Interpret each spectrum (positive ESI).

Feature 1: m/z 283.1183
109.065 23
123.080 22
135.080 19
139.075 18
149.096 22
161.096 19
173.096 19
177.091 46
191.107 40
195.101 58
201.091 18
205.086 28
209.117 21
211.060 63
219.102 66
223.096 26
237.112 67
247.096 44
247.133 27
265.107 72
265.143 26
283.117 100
Ion formula C14H19O6+; adduct and structure open. Retention time: 3.6 min.
Ranked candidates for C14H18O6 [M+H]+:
  CC1CCC2C(=O)C(=O)OC3OC4(C)CCC1C32OO4, p=0.41
  CC1C(=O)OC2OC3(C)CCC4CC(=O)CC1C42OO3, p=0.03
  something else, p=0.56
Annotated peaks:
  283.117 C14H19O6+ (precursor)
  265.107 C14H17O5+ loss of H2O
  247.096 C14H15O4+ loss of 2 H2O
  237.112 C13H17O4+ loss of CH2O2
  223.096 C12H15O4+ loss of C2H4O2
  219.102 C13H15O3+ loss of CH2O2 + H2O
  211.060 C10H11O5+ loss of C4H8O
  209.117 C12H17O3+ loss of C2H2O3
  205.086 C12H13O3+ loss of C2H6O3
  201.091 C13H13O2+ loss of CH6O4
  195.101 C11H15O3+ loss of C3H4O3
  191.107 C12H15O2+ loss of C2H4O4
  177.091 C11H13O2+ loss of C3H6O4
  173.096 C12H13O+ loss of C2H6O5
  161.096 C11H13O+ loss of C3H6O5
  149.096 C10H13O+ loss of C4H6O5
  139.075 C8H11O2+ loss of C6H8O4
  135.080 C9H11O+ loss of C5H8O5
  123.080 C8H11O+ loss of C6H8O5
  109.065 C7H9O+ loss of C7H10O5

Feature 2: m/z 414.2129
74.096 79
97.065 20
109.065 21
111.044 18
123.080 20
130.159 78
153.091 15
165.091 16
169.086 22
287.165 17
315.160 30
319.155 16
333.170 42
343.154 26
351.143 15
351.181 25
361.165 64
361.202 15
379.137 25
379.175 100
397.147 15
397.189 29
Ion formula C20H32NO8+; adduct and structure open. Retention time: 4.7 min.
Annotated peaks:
  397.189 C20H29O8+ loss of NH3
  379.175 C20H27O7+ loss of H2O + NH3
  361.165 C20H25O6+ loss of 2 H2O + NH3
  351.181 C19H27O6+ loss of CH5NO2
  351.143 C18H23O7+ loss of C2H9NO
  343.154 C20H23O5+ loss of H9NO3
  333.170 C19H25O5+ loss of CH7NO3
  319.155 C18H23O5+ loss of C2H9NO3
  315.160 C19H23O4+ loss of CH9NO4
  287.165 C18H23O3+ loss of C2H9NO5
  169.086 C9H13O3+
  165.091 C10H13O2+
  153.091 C9H13O2+
  123.080 C8H11O+
  111.044 C6H7O2+
  109.065 C7H9O+
  97.065 C6H9O+

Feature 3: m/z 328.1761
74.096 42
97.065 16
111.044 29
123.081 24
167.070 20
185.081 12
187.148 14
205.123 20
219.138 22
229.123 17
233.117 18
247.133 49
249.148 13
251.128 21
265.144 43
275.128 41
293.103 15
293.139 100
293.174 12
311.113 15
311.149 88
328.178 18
Ion formula C16H26NO6+; adduct and structure open. Retention time: 4.5 min.
Annotated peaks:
  328.178 C16H26NO6+ (precursor)
  311.149 C16H23O6+ loss of NH3
  293.139 C16H21O5+ loss of H2O + NH3
  275.128 C16H19O4+ loss of 2 H2O + NH3
  265.144 C15H21O4+ loss of CH5NO2
  251.128 C14H19O4+ loss of C2H7NO2
  249.148 C15H21O3+ loss of CH5NO3
  247.133 C15H19O3+ loss of CH7NO3
  233.117 C14H17O3+ loss of C2H9NO3
  229.123 C15H17O2+ loss of CH9NO4
  219.138 C14H19O2+ loss of C2H7NO4
  205.123 C13H17O2+ loss of C3H9NO4
  187.148 C14H19+ loss of C2H7NO6
  185.081 C9H13O4+ loss of C7H13NO2
  167.070 C9H11O3+ loss of C7H15NO3
  123.081 C8H11O+
  111.044 C6H7O2+
  97.065 C6H9O+

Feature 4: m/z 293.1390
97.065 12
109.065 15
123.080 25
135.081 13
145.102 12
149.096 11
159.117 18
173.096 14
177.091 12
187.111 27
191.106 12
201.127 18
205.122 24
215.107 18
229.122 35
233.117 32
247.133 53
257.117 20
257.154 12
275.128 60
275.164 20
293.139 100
Ion formula C16H21O5+; adduct and structure open. May be an in-source fragment of scan 3. Retention time: 4.5 min.
Annotated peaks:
  293.139 C16H21O5+ (precursor)
  275.128 C16H19O4+ loss of H2O
  257.117 C16H17O3+ loss of 2 H2O
  247.133 C15H19O3+ loss of CH2O2
  233.117 C14H17O3+ loss of C2H4O2
  229.122 C15H17O2+ loss of CH2O2 + H2O
  215.107 C14H15O2+ loss of C2H6O3
  205.122 C13H17O2+ loss of C3H4O3
  201.127 C14H17O+ loss of C2H4O4
  191.106 C12H15O2+ loss of C4H6O3
  187.111 C13H15O+ loss of C3H6O4
  177.091 C11H13O2+ loss of C5H8O3
  173.096 C12H13O+ loss of C4H8O4
  159.117 C12H15+ loss of C4H6O5
  149.096 C10H13O+ loss of C6H8O4
  145.102 C11H13+ loss of C5H8O5
  135.081 C9H11O+ loss of C7H10O4
  123.080 C8H11O+ loss of C8H10O4
  109.065 C7H9O+ loss of C9H12O4
  97.065 C6H9O+ loss of C10H12O4

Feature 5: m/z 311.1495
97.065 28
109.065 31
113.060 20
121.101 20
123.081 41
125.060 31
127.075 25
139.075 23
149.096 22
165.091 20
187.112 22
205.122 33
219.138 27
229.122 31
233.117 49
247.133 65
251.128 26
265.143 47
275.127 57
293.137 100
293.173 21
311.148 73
Ion formula C16H23O6+; adduct and structure open. Retention time: 4.4 min.
Annotated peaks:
  311.148 C16H23O6+ (precursor)
  293.137 C16H21O5+ loss of H2O
  275.127 C16H19O4+ loss of 2 H2O
  265.143 C15H21O4+ loss of CH2O2
  251.128 C14H19O4+ loss of C2H4O2
  247.133 C15H19O3+ loss of CH2O2 + H2O
  233.117 C14H17O3+ loss of C2H6O3
  229.122 C15H17O2+ loss of CH6O4
  219.138 C14H19O2+ loss of C2H4O4
  205.122 C13H17O2+ loss of C3H6O4
  187.112 C13H15O+ loss of C3H8O5
  165.091 C10H13O2+ loss of C6H10O4
  149.096 C10H13O+ loss of C6H10O5
  139.075 C8H11O2+ loss of C8H12O4
  127.075 C7H11O2+ loss of C9H12O4
  125.060 C7H9O2+ loss of C9H14O4
  123.081 C8H11O+ loss of C8H12O5
  121.101 C9H13+ loss of C7H10O6
  113.060 C6H9O2+ loss of C10H14O4
  109.065 C7H9O+
  97.065 C6H9O+

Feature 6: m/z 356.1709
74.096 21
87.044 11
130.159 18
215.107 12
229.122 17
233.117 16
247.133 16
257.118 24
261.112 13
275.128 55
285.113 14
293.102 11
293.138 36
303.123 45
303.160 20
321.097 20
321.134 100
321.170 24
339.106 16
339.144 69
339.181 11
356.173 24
Ion formula C17H26NO7+; adduct and structure open. Retention time: 4.0 min.
Annotated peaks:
  356.173 C17H26NO7+ (precursor)
  339.144 C17H23O7+ loss of NH3
  321.134 C17H21O6+ loss of H2O + NH3
  303.123 C17H19O5+ loss of 2 H2O + NH3
  293.138 C16H21O5+ loss of CH5NO2
  293.102 C15H17O6+ loss of C2H9NO
  285.113 C17H17O4+ loss of H9NO3
  275.128 C16H19O4+ loss of CH7NO3
  261.112 C15H17O4+ loss of C2H9NO3
  257.118 C16H17O3+ loss of CH9NO4
  247.133 C15H19O3+ loss of C2H7NO4
  233.117 C14H17O3+ loss of C3H9NO4
  229.122 C15H17O2+ loss of C2H9NO5
  215.107 C14H15O2+ loss of C3H11NO5
  87.044 C4H7O2+

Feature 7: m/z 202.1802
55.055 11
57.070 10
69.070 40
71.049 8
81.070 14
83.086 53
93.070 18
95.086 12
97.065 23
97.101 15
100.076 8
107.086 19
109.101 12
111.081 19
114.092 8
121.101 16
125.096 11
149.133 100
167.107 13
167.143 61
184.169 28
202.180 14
Ion formula C11H24NO2+; adduct and structure open. Retention time: 4.4 min.
Annotated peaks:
  202.180 C11H24NO2+ (precursor)
  184.169 C11H22NO+ loss of H2O
  167.143 C11H19O+ loss of H2O + NH3
  149.133 C11H17+ loss of 2 H2O + NH3
  125.096 C8H13O+ loss of C3H11NO
  121.101 C9H13+ loss of C2H11NO2
  114.092 C6H12NO+ loss of C5H12O
  111.081 C7H11O+ loss of C4H13NO
  109.101 C8H13+ loss of C3H11NO2
  107.086 C8H11+ loss of C3H13NO2
  100.076 C5H10NO+ loss of C6H14O
  97.101 C7H13+ loss of C4H11NO2
  97.065 C6H9O+ loss of C5H15NO
  95.086 C7H11+ loss of C4H13NO2
  93.070 C7H9+ loss of C4H15NO2
  83.086 C6H11+ loss of C5H13NO2
  81.070 C6H9+ loss of C5H15NO2
  71.049 C4H7O+ loss of C7H17NO
  69.070 C5H9+ loss of C6H15NO2
  57.070 C4H9+ loss of C7H15NO2
  55.055 C4H7+ loss of C7H17NO2

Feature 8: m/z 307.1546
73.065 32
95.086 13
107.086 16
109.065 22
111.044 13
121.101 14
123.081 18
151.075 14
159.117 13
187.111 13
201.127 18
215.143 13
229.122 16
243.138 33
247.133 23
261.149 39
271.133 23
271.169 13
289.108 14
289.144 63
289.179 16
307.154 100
Ion formula C17H23O5+; adduct and structure open. Retention time: 4.6 min.
Annotated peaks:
  307.154 C17H23O5+ (precursor)
  289.144 C17H21O4+ loss of H2O
  271.133 C17H19O3+ loss of 2 H2O
  261.149 C16H21O3+ loss of CH2O2
  247.133 C15H19O3+ loss of C2H4O2
  243.138 C16H19O2+ loss of CH2O2 + H2O
  229.122 C15H17O2+ loss of C2H6O3
  215.143 C15H19O+ loss of C2H4O4
  201.127 C14H17O+ loss of C3H6O4
  187.111 C13H15O+ loss of C4H8O4
  159.117 C12H15+ loss of C5H8O5
  151.075 C9H11O2+ loss of C8H12O3
  123.081 C8H11O+ loss of C9H12O4
  121.101 C9H13+ loss of C8H10O5
  111.044 C6H7O2+ loss of C11H16O3
  109.065 C7H9O+ loss of C10H14O4
  107.086 C8H11+
  95.086 C7H11+
  73.065 C4H9O+

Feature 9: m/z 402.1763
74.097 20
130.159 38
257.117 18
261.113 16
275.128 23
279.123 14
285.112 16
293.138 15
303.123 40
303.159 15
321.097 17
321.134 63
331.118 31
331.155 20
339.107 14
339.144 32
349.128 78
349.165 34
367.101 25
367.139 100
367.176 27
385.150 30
Ion formula C18H28NO9+; adduct and structure open. Retention time: 3.7 min.
Annotated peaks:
  385.150 C18H25O9+ loss of NH3
  367.139 C18H23O8+ loss of H2O + NH3
  349.128 C18H21O7+ loss of 2 H2O + NH3
  339.144 C17H23O7+ loss of CH5NO2
  339.107 C16H19O8+ loss of C2H9NO
  331.118 C18H19O6+ loss of H9NO3
  321.134 C17H21O6+ loss of CH7NO3
  321.097 C16H17O7+ loss of C2H11NO2
  303.123 C17H19O5+ loss of CH9NO4
  293.138 C16H21O5+ loss of C2H7NO4
  285.112 C17H17O4+ loss of CH11NO5
  279.123 C15H19O5+ loss of C3H9NO4
  275.128 C16H19O4+ loss of C2H9NO5
  261.113 C15H17O4+ loss of C3H11NO5
  257.117 C16H17O3+ loss of C2H11NO6

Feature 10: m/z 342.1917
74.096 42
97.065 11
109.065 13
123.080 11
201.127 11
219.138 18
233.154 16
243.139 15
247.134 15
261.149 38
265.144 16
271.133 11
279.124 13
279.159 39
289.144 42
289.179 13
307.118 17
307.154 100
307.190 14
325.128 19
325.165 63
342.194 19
Ion formula C17H28NO6+; adduct and structure open. Retention time: 4.8 min.
Annotated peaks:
  342.194 C17H28NO6+ (precursor)
  325.165 C17H25O6+ loss of NH3
  307.154 C17H23O5+ loss of H2O + NH3
  289.144 C17H21O4+ loss of 2 H2O + NH3
  279.159 C16H23O4+ loss of CH5NO2
  279.124 C15H19O5+ loss of C2H9NO
  271.133 C17H19O3+ loss of H9NO3
  265.144 C15H21O4+ loss of C2H7NO2
  261.149 C16H21O3+ loss of CH7NO3
  247.134 C15H19O3+ loss of C2H9NO3
  243.139 C16H19O2+ loss of CH9NO4
  233.154 C15H21O2+ loss of C2H7NO4
  219.138 C14H19O2+ loss of C3H9NO4
  201.127 C14H17O+ loss of C3H11NO5
  123.080 C8H11O+
  109.065 C7H9O+
  97.065 C6H9O+

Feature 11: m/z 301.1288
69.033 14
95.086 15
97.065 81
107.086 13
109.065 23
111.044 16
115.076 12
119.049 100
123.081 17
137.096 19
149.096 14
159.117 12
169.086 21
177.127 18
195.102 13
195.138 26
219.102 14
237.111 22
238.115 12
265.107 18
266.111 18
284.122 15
C14H21O7+; most likely C14H20O7 as [M+H]+. No structure assigned. Likely class: Benzene and substituted derivatives. Retention time: 3.8 min.
Ranked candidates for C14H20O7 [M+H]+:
  Cc1ccc(C(=O)OCC(O)C(O)C(O)C(O)CO)cc1, p=0.24
  Cc1ccccc1C(=O)OCC(O)C(O)C(O)C(O)CO, p=0.08
  something else, p=0.68
Annotated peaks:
  265.107 C14H17O5+ loss of 2 H2O
  237.111 C13H17O4+ loss of CH2O2 + H2O
  219.102 C13H15O3+ loss of CH6O4
  195.138 C12H19O2+ loss of C2H2O5
  195.102 C11H15O3+ loss of C3H6O4
  177.127 C12H17O+ loss of C2H4O6
  169.086 C9H13O3+ loss of C5H8O4
  159.117 C12H15+ loss of C2H6O7
  149.096 C10H13O+ loss of C4H8O6
  137.096 C9H13O+ loss of C5H8O6
  123.081 C8H11O+ loss of C6H10O6
  119.049 C8H7O+ loss of C6H14O6
  115.076 C6H11O2+ loss of C8H10O5
  111.044 C6H7O2+ loss of C8H14O5
  109.065 C7H9O+ loss of C7H12O6
  107.086 C8H11+ loss of C6H10O7
  97.065 C6H9O+
  95.086 C7H11+
  69.033 C4H5O+

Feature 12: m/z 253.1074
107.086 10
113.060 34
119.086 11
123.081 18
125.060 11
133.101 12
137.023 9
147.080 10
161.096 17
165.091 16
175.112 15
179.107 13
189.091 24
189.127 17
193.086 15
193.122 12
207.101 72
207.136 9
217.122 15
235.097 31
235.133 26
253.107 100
Ion formula C13H17O5+; adduct and structure open. Retention time: 3.9 min.
Annotated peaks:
  253.107 C13H17O5+ (precursor)
  235.097 C13H15O4+ loss of H2O
  207.101 C12H15O3+ loss of CH2O2
  193.086 C11H13O3+ loss of C2H4O2
  189.091 C12H13O2+ loss of CH2O2 + H2O
  179.107 C11H15O2+ loss of C2H2O3
  175.112 C12H15O+ loss of CH2O4
  165.091 C10H13O2+ loss of C3H4O3
  161.096 C11H13O+ loss of C2H4O4
  147.080 C10H11O+ loss of C3H6O4
  137.023 C7H5O3+ loss of C6H12O2
  133.101 C10H13+ loss of C3H4O5
  125.060 C7H9O2+ loss of C6H8O3
  123.081 C8H11O+ loss of C5H6O4
  119.086 C9H11+ loss of C4H6O5
  113.060 C6H9O2+ loss of C7H8O3
  107.086 C8H11+ loss of C5H6O5

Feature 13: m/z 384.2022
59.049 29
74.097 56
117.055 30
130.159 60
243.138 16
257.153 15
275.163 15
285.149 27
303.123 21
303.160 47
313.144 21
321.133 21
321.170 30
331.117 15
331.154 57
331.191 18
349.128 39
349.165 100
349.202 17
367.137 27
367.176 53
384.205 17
Ion formula C19H30NO7+; adduct and structure open. Retention time: 4.5 min.
Annotated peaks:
  384.205 C19H30NO7+ (precursor)
  367.176 C19H27O7+ loss of NH3
  349.165 C19H25O6+ loss of H2O + NH3
  331.154 C19H23O5+ loss of 2 H2O + NH3
  321.170 C18H25O5+ loss of CH5NO2
  321.133 C17H21O6+ loss of C2H9NO
  313.144 C19H21O4+ loss of H9NO3
  303.160 C18H23O4+ loss of CH7NO3
  303.123 C17H19O5+ loss of C2H11NO2
  285.149 C18H21O3+ loss of CH9NO4
  275.163 C17H23O3+ loss of C2H7NO4
  257.153 C17H21O2+ loss of C2H9NO5
  243.138 C16H19O2+ loss of C3H11NO5
  117.055 C5H9O3+
  59.049 C3H7O+

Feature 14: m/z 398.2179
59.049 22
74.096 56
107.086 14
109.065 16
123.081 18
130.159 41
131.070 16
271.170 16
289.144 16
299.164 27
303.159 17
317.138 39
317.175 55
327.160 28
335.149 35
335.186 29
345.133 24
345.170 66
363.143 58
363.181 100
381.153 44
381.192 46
Ion formula C20H32NO7+; adduct and structure open. Retention time: 4.7 min.
Annotated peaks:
  381.192 C20H29O7+ loss of NH3
  363.181 C20H27O6+ loss of H2O + NH3
  345.170 C20H25O5+ loss of 2 H2O + NH3
  335.186 C19H27O5+ loss of CH5NO2
  335.149 C18H23O6+ loss of C2H9NO
  327.160 C20H23O4+ loss of H9NO3
  317.175 C19H25O4+ loss of CH7NO3
  317.138 C18H21O5+ loss of C2H11NO2
  303.159 C18H23O4+ loss of C2H9NO3
  299.164 C19H23O3+ loss of CH9NO4
  289.144 C17H21O4+ loss of C3H11NO3
  271.170 C18H23O2+ loss of C2H9NO5
  131.070 C6H11O3+
  123.081 C8H11O+
  109.065 C7H9O+
  107.086 C8H11+
  59.049 C3H7O+

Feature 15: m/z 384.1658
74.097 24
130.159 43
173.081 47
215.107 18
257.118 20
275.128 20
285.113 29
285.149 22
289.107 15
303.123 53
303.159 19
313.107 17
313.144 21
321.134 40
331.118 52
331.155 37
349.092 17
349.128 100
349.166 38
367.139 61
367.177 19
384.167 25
Ion formula C18H26NO8+; adduct and structure open. Retention time: 3.6 min.
Annotated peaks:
  384.167 C18H26NO8+ (precursor)
  367.139 C18H23O8+ loss of NH3
  349.128 C18H21O7+ loss of H2O + NH3
  331.118 C18H19O6+ loss of 2 H2O + NH3
  321.134 C17H21O6+ loss of CH5NO2
  313.107 C18H17O5+ loss of H9NO3
  303.123 C17H19O5+ loss of CH7NO3
  289.107 C16H17O5+ loss of C2H9NO3
  285.113 C17H17O4+ loss of CH9NO4
  275.128 C16H19O4+ loss of C2H7NO4
  257.118 C16H17O3+ loss of C2H9NO5
  215.107 C14H15O2+ loss of C4H11NO6
  173.081 C8H13O4+

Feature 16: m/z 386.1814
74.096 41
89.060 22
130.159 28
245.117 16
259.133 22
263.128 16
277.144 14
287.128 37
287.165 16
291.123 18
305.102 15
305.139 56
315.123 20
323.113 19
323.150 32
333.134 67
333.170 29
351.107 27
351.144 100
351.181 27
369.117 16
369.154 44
Ion formula C18H28NO8+; adduct and structure open. Retention time: 3.9 min.
Annotated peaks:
  369.154 C18H25O8+ loss of NH3
  351.144 C18H23O7+ loss of H2O + NH3
  333.134 C18H21O6+ loss of 2 H2O + NH3
  323.150 C17H23O6+ loss of CH5NO2
  323.113 C16H19O7+ loss of C2H9NO
  315.123 C18H19O5+ loss of H9NO3
  305.139 C17H21O5+ loss of CH7NO3
  305.102 C16H17O6+ loss of C2H11NO2
  291.123 C16H19O5+ loss of C2H9NO3
  287.128 C17H19O4+ loss of CH9NO4
  277.144 C16H21O4+ loss of C2H7NO4
  263.128 C15H19O4+ loss of C3H9NO4
  259.133 C16H19O3+ loss of C2H9NO5
  245.117 C15H17O3+ loss of C3H11NO5
  89.060 C4H9O2+

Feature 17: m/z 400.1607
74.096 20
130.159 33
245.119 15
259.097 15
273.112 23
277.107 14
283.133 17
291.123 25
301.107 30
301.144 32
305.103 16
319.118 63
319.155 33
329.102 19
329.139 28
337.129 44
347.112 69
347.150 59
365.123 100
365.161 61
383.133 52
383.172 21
Ion formula C18H26NO9+; adduct and structure open. Retention time: 3.6 min.
Annotated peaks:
  383.133 C18H23O9+ loss of NH3
  365.123 C18H21O8+ loss of H2O + NH3
  347.112 C18H19O7+ loss of 2 H2O + NH3
  337.129 C17H21O7+ loss of CH5NO2
  329.102 C18H17O6+ loss of H9NO3
  319.118 C17H19O6+ loss of CH7NO3
  305.103 C16H17O6+ loss of C2H9NO3
  301.107 C17H17O5+ loss of CH9NO4
  291.123 C16H19O5+ loss of C2H7NO4
  277.107 C15H17O5+ loss of C3H9NO4
  273.112 C16H17O4+ loss of C2H9NO5
  259.097 C15H15O4+ loss of C3H11NO5
  245.119 C15H17O3+ loss of C3H9NO6

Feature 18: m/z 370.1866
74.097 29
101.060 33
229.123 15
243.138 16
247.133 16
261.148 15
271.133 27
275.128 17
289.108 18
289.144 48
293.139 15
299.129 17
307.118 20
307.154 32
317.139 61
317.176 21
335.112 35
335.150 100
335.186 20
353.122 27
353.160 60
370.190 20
Ion formula C18H28NO7+; adduct and structure open. Retention time: 4.1 min.
Annotated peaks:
  370.190 C18H28NO7+ (precursor)
  353.160 C18H25O7+ loss of NH3
  335.150 C18H23O6+ loss of H2O + NH3
  317.139 C18H21O5+ loss of 2 H2O + NH3
  307.154 C17H23O5+ loss of CH5NO2
  307.118 C16H19O6+ loss of C2H9NO
  299.129 C18H19O4+ loss of H9NO3
  293.139 C16H21O5+ loss of C2H7NO2
  289.144 C17H21O4+ loss of CH7NO3
  289.108 C16H17O5+ loss of C2H11NO2
  275.128 C16H19O4+ loss of C2H9NO3
  271.133 C17H19O3+ loss of CH9NO4
  261.148 C16H21O3+ loss of C2H7NO4
  247.133 C15H19O3+ loss of C3H9NO4
  243.138 C16H19O2+ loss of C2H9NO5
  229.123 C15H17O2+ loss of C3H11NO5
  101.060 C5H9O2+

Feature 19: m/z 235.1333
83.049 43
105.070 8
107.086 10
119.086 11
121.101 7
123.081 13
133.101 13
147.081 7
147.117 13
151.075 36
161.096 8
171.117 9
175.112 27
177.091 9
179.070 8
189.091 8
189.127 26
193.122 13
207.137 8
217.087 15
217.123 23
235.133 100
Ion formula C14H19O3+; adduct and structure open. Retention time: 4.7 min.
Annotated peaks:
  235.133 C14H19O3+ (precursor)
  217.123 C14H17O2+ loss of H2O
  207.137 C13H19O2+ loss of CO
  193.122 C12H17O2+ loss of C2H2O
  189.127 C13H17O+ loss of CH2O2
  189.091 C12H13O2+ loss of C2H6O
  179.070 C10H11O3+ loss of C4H8
  177.091 C11H13O2+ loss of C3H6O
  175.112 C12H15O+ loss of C2H4O2
  171.117 C13H15+ loss of CH2O2 + H2O
  161.096 C11H13O+ loss of C3H6O2
  151.075 C9H11O2+ loss of C5H8O
  147.117 C11H15+ loss of C3H4O3
  147.081 C10H11O+ loss of C4H8O2
  133.101 C10H13+ loss of C4H6O3
  123.081 C8H11O+ loss of C6H8O2
  121.101 C9H13+ loss of C5H6O3
  119.086 C9H11+ loss of C5H8O3
  107.086 C8H11+ loss of C6H8O3
  105.070 C8H9+ loss of C6H10O3
  83.049 C5H7O+ loss of C9H12O2

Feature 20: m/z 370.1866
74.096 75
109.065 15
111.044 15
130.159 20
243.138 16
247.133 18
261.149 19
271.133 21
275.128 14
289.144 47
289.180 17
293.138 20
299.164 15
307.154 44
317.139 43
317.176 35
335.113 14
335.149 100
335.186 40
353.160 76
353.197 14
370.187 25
Ion formula C18H28NO7+; adduct and structure open. Retention time: 4.6 min.
Annotated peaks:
  370.187 C18H28NO7+ (precursor)
  353.160 C18H25O7+ loss of NH3
  335.149 C18H23O6+ loss of H2O + NH3
  317.139 C18H21O5+ loss of 2 H2O + NH3
  307.154 C17H23O5+ loss of CH5NO2
  293.138 C16H21O5+ loss of C2H7NO2
  289.144 C17H21O4+ loss of CH7NO3
  275.128 C16H19O4+ loss of C2H9NO3
  271.133 C17H19O3+ loss of CH9NO4
  261.149 C16H21O3+ loss of C2H7NO4
  247.133 C15H19O3+ loss of C3H9NO4
  243.138 C16H19O2+ loss of C2H9NO5
  111.044 C6H7O2+
  109.065 C7H9O+

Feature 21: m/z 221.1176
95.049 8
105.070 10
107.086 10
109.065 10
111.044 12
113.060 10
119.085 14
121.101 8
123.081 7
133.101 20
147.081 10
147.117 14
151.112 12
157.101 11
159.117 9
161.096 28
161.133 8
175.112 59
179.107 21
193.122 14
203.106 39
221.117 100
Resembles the [M+H-H2O]+ spectrum of artemisinin (CC1CCC2C(C)C(=O)OC3OC4(C)CCC1C32OO4, m/z 265.1434); the precursor differs by -C2H4O. Ion formula C13H17O3+. Treat the relationship as a lead only. Retention time: 4.2 min.
Annotated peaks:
  221.117 C13H17O3+ (precursor)
  203.106 C13H15O2+ loss of H2O
  193.122 C12H17O2+ loss of CO
  179.107 C11H15O2+ loss of C2H2O
  175.112 C12H15O+ loss of CH2O2
  161.096 C11H13O+ loss of C2H4O2
  159.117 C12H15+ loss of CH2O3
  157.101 C12H13+ loss of CH2O2 + H2O
  147.117 C11H15+ loss of C2H2O3
  147.081 C10H11O+ loss of C3H6O2
  133.101 C10H13+ loss of C3H4O3
  123.081 C8H11O+ loss of C5H6O2
  121.101 C9H13+ loss of C4H4O3
  119.085 C9H11+ loss of C4H6O3
  113.060 C6H9O2+ loss of C7H8O
  109.065 C7H9O+ loss of C6H8O2
  107.086 C8H11+ loss of C5H6O3
  105.070 C8H9+ loss of C5H8O3
  95.049 C6H7O+ loss of C7H10O2

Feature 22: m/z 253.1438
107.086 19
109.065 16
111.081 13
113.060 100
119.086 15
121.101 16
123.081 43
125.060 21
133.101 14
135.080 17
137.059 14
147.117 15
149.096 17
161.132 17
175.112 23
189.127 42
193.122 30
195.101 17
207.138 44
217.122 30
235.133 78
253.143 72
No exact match. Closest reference: artemisinin, CC1CCC2C(C)C(=O)OC3OC4(C)CCC1C32OO4 ([M+H-H2O]+ 265.1434), shifted by -12.0000 (-C). Ion formula C14H21O4+. Treat the relationship as a lead only. Retention time: 4.8 min.
Annotated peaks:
  253.143 C14H21O4+ (precursor)
  235.133 C14H19O3+ loss of H2O
  217.122 C14H17O2+ loss of 2 H2O
  207.138 C13H19O2+ loss of CH2O2
  195.101 C11H15O3+ loss of C3H6O
  193.122 C12H17O2+ loss of C2H4O2
  189.127 C13H17O+ loss of CH2O2 + H2O
  175.112 C12H15O+ loss of C2H6O3
  161.132 C12H17+ loss of C2H4O4
  149.096 C10H13O+ loss of C4H8O3
  147.117 C11H15+ loss of C3H6O4
  135.080 C9H11O+ loss of C5H10O3
  133.101 C10H13+ loss of C4H8O4
  125.060 C7H9O2+ loss of C7H12O2
  123.081 C8H11O+ loss of C6H10O3
  121.101 C9H13+ loss of C5H8O4
  119.086 C9H11+ loss of C5H10O4
  113.060 C6H9O2+ loss of C8H12O2
  111.081 C7H11O+ loss of C7H10O3
  109.065 C7H9O+ loss of C7H12O3
  107.086 C8H11+ loss of C6H10O4

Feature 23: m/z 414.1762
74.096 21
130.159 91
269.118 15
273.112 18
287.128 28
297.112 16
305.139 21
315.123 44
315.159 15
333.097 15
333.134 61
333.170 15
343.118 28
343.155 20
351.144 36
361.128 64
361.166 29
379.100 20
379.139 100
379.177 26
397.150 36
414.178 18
Ion formula C19H28NO9+; adduct and structure open. Retention time: 3.6 min.
Annotated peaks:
  414.178 C19H28NO9+ (precursor)
  397.150 C19H25O9+ loss of NH3
  379.139 C19H23O8+ loss of H2O + NH3
  361.128 C19H21O7+ loss of 2 H2O + NH3
  351.144 C18H23O7+ loss of CH5NO2
  343.118 C19H19O6+ loss of H9NO3
  333.134 C18H21O6+ loss of CH7NO3
  333.097 C17H17O7+ loss of C2H11NO2
  315.123 C18H19O5+ loss of CH9NO4
  305.139 C17H21O5+ loss of C2H7NO4
  297.112 C18H17O4+ loss of CH11NO5
  287.128 C17H19O4+ loss of C2H9NO5
  273.112 C16H17O4+ loss of C3H11NO5
  269.118 C17H17O3+ loss of C2H11NO6

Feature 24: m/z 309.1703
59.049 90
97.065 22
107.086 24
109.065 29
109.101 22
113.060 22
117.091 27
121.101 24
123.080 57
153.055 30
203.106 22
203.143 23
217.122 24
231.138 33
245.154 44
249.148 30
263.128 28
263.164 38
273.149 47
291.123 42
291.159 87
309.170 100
Ion formula C17H25O5+; adduct and structure open. Retention time: 4.8 min.
Annotated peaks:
  309.170 C17H25O5+ (precursor)
  291.159 C17H23O4+ loss of H2O
  273.149 C17H21O3+ loss of 2 H2O
  263.164 C16H23O3+ loss of CH2O2
  263.128 C15H19O4+ loss of C2H6O
  249.148 C15H21O3+ loss of C2H4O2
  245.154 C16H21O2+ loss of CH2O2 + H2O
  231.138 C15H19O2+ loss of C2H6O3
  217.122 C14H17O2+ loss of C3H8O3
  203.143 C14H19O+ loss of C3H6O4
  203.106 C13H15O2+ loss of C4H10O3
  153.055 C8H9O3+ loss of C9H16O2
  123.080 C8H11O+ loss of C9H14O4
  121.101 C9H13+ loss of C8H12O5
  117.091 C6H13O2+ loss of C11H12O3
  113.060 C6H9O2+ loss of C11H16O3
  109.101 C8H13+
  109.065 C7H9O+
  107.086 C8H11+
  97.065 C6H9O+
  59.049 C3H7O+

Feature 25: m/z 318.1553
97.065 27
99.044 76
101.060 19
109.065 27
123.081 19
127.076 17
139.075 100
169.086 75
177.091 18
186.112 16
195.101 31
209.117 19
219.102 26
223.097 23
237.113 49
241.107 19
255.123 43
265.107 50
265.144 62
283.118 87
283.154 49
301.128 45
C14H24NO7+; most likely C14H20O7 as [M+NH4]+. No structure assigned. Retention time: 3.7 min.
Annotated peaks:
  301.128 C14H21O7+ loss of NH3
  283.118 C14H19O6+ loss of H2O + NH3
  265.107 C14H17O5+ loss of 2 H2O + NH3
  255.123 C13H19O5+ loss of CH5NO2
  241.107 C12H17O5+ loss of C2H7NO2
  237.113 C13H17O4+ loss of CH7NO3
  223.097 C12H15O4+ loss of C2H9NO3
  219.102 C13H15O3+ loss of CH9NO4
  209.117 C12H17O3+ loss of C2H7NO4
  195.101 C11H15O3+ loss of C3H9NO4
  186.112 C9H16NO3+ loss of C5H8O4
  177.091 C11H13O2+ loss of C3H11NO5
  169.086 C9H13O3+ loss of C5H11NO4
  139.075 C8H11O2+ loss of C6H13NO5
  127.076 C7H11O2+ loss of C7H13NO5
  123.081 C8H11O+ loss of C6H13NO6
  109.065 C7H9O+
  101.060 C5H9O2+
  99.044 C5H7O2+
  97.065 C6H9O+

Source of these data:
Source given for the study: Cyanobacteria
Acquired on: Q Exactive
Study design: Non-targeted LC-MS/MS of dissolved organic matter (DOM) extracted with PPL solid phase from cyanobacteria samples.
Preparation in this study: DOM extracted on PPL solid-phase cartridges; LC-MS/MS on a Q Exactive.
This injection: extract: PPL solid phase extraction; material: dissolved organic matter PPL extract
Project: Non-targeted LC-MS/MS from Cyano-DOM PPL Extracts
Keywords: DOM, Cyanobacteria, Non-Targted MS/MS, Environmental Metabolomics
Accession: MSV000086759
